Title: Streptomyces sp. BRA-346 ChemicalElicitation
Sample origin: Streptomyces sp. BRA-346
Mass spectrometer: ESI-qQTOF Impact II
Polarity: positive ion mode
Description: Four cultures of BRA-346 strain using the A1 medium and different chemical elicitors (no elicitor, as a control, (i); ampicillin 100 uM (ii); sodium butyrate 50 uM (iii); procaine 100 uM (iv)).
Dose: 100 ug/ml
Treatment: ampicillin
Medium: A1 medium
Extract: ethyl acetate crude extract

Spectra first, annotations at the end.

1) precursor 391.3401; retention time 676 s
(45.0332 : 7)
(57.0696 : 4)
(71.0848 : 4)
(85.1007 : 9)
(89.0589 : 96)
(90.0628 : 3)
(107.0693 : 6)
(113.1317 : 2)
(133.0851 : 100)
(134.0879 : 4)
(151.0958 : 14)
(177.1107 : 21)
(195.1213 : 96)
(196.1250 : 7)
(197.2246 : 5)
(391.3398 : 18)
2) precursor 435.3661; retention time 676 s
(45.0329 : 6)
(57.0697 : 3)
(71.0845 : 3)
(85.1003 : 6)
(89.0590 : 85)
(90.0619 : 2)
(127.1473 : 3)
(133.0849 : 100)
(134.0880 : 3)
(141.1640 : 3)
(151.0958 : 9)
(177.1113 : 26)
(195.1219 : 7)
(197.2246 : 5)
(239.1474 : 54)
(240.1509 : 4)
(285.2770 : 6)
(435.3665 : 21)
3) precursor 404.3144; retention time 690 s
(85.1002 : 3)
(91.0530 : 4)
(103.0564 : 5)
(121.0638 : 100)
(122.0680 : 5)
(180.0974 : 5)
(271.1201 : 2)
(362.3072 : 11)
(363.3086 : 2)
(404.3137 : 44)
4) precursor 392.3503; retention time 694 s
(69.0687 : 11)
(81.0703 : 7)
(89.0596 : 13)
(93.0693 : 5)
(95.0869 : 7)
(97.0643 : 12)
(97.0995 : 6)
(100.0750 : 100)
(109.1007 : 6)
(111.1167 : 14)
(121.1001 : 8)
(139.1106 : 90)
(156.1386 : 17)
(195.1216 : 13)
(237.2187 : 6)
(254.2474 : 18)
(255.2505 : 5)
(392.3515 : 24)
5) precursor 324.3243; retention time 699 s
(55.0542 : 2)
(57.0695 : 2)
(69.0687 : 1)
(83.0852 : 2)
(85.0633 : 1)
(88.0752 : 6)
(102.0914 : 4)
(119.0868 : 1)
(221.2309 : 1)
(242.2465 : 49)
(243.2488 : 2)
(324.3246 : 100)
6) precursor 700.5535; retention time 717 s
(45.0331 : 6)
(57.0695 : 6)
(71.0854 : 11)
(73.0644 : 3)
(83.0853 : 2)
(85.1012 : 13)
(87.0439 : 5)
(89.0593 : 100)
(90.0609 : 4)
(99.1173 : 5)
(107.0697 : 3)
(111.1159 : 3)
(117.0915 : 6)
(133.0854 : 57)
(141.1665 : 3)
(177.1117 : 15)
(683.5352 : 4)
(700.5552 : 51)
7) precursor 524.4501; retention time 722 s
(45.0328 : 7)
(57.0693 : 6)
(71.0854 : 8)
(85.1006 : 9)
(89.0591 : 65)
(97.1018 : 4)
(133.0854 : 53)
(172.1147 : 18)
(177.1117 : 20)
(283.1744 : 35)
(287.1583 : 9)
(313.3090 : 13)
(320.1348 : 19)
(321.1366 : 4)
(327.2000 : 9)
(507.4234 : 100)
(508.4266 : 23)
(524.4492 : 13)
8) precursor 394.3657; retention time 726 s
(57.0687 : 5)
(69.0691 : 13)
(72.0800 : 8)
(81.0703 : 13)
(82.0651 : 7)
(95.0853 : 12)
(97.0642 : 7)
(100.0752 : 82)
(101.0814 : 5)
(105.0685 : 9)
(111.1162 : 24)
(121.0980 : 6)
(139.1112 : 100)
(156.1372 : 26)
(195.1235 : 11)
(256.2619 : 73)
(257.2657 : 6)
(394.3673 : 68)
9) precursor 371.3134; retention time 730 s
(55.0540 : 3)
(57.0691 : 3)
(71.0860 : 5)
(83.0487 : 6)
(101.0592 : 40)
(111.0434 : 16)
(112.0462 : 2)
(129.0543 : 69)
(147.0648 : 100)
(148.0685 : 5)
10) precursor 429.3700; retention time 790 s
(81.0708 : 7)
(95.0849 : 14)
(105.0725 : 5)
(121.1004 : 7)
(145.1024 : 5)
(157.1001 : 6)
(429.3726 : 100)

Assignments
1 (391.3401): Composition C22H47O5+; not identified further.
Peaks:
- 45.0332 C2H5O+
- 57.0696 C4H9+
- 85.1007 C6H13+
- 107.0693 C4H11O3+
- 151.0958 C6H15O4+
- 195.1213 C8H19O5+
- 197.2246 C14H29+
- 391.3398 C22H47O5+ (precursor)
2 (435.3661): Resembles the [M+H]+ spectrum of Laureth-5 (CCCCCCCCCCCCOCCOCCOCCOCCOCCO, m/z 407.3367); the precursor differs by +C2H4. Formula C24H50O6, [M+H]+. Reads as C2H4 more (chain two carbons longer, or two methyls).
Peaks:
- 45.0329 C2H5O+
- 57.0697 C4H9+
- 71.0845 C5H11+
- 85.1003 C6H13+
- 127.1473 C9H19+
- 141.1640 C10H21+
- 151.0958 C6H15O4+
- 195.1219 C8H19O5+
- 197.2246 C14H29+
- 239.1474 C10H23O6+
- 435.3665 C24H51O6+ (precursor)
3 (404.3144): Composition C25H42NO3+; not identified further. Confidence 0.99.
Peaks:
- 121.0638 C8H9O+
- 404.3137 C25H42NO3+ (precursor)
4 (392.3503): Best ion formula, uncertain: C25H46NO2+.
Peaks:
- 69.0687 C5H9+
- 81.0703 C6H9+
- 93.0693 C7H9+
- 97.0643 C6H9O+
- 100.0750 C5H10NO+
- 109.1007 C8H13+
- 111.1167 C8H15+
- 121.1001 C9H13+
- 139.1106 C9H15O+
- 254.2474 C16H32NO+
- 392.3515 C25H46NO2+ (precursor)
5 (324.3243): Ion C21H42NO+, likely [M+H]+ of C21H41NO; structure open. Confidence 0.96.
Candidates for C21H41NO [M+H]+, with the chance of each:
- CCCCCCCCCCCCCCC(=O)NC1CCCCC1 (in silico) 0.23
- something else 0.77
Peaks:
- 55.0542 C4H7+
- 57.0695 C4H9+
- 88.0752 C4H10NO+
- 102.0914 C5H12NO+
- 242.2465 C15H32NO+ loss of C6H10
- 324.3246 C21H42NO+ (precursor)
6 (700.5535): Ion C36H78NO11+, likely [M+NH4]+ of C36H74O11; structure open. Confidence 0.95.
Candidates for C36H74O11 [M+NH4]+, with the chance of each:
- CCCCCCCCCCCCCCCCOCCOCCOCCOCCOCCOCCOCCOCCOCCOCCO 0.50
- something else 0.50
Peaks:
- 45.0331 C2H5O+
- 57.0695 C4H9+
- 71.0854 C5H11+
- 85.1012 C6H13+
- 87.0439 C4H7O2+
- 89.0593 C4H9O2+
- 99.1173 C7H15+
- 133.0854 C6H13O3+
- 177.1117 C8H17O4+
- 700.5552 C36H78NO11+ (precursor)
7 (524.4501): Ion C28H62NO7+, likely [M+NH4]+ of C28H58O7; structure open. Likely class: Organooxygen compounds. Confidence 0.99.
Candidates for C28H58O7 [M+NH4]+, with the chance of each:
- CCCCCCCCCCCCCCCCOCCOCCOCCOCCOCCOCCO 0.47
- something else 0.53
Peaks:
- 45.0328 C2H5O+
- 57.0693 C4H9+
- 71.0854 C5H11+
- 85.1006 C6H13+
- 283.1744 C12H27O7+
- 507.4234 C28H59O7+ loss of NH3
- 524.4492 C28H62NO7+ (precursor)
8 (394.3657): Composition C25H48NO2+; not identified further.
Peaks:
- 57.0687 C4H9+
- 69.0691 C5H9+
- 72.0800 C4H10N+
- 81.0703 C6H9+
- 82.0651 C5H8N+
- 95.0853 C7H11+
- 97.0642 C6H9O+
- 100.0752 C5H10NO+
- 105.0685 C8H9+
- 111.1162 C8H15+
- 139.1112 C9H15O+
- 156.1372 C9H18NO+
- 256.2619 C16H34NO+
- 394.3673 C25H48NO2+ (precursor)
9 (371.3134): [M+H]+, C22H42O4, C(OC(=O)CCCCC(=O)OCC(CC)CCCC)C(CC)CCCC, Di(2-ethylhexyl) adipate [level 2].
Peaks:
- 55.0540 C4H7+
- 57.0691 C4H9+ (piece *CCCC)
- 71.0860 C5H11+
- 101.0592 C5H9O2+
- 111.0434 C6H7O2+
- 129.0543 C6H9O3+
- 147.0648 C6H11O4+
10 (429.3700): Composition C29H49O2+; not identified further. Confidence 0.93.
Peaks:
- 95.0849 C7H11+
- 121.1004 C9H13+
- 157.1001 C12H13+
- 429.3726 C29H49O2+ (precursor)
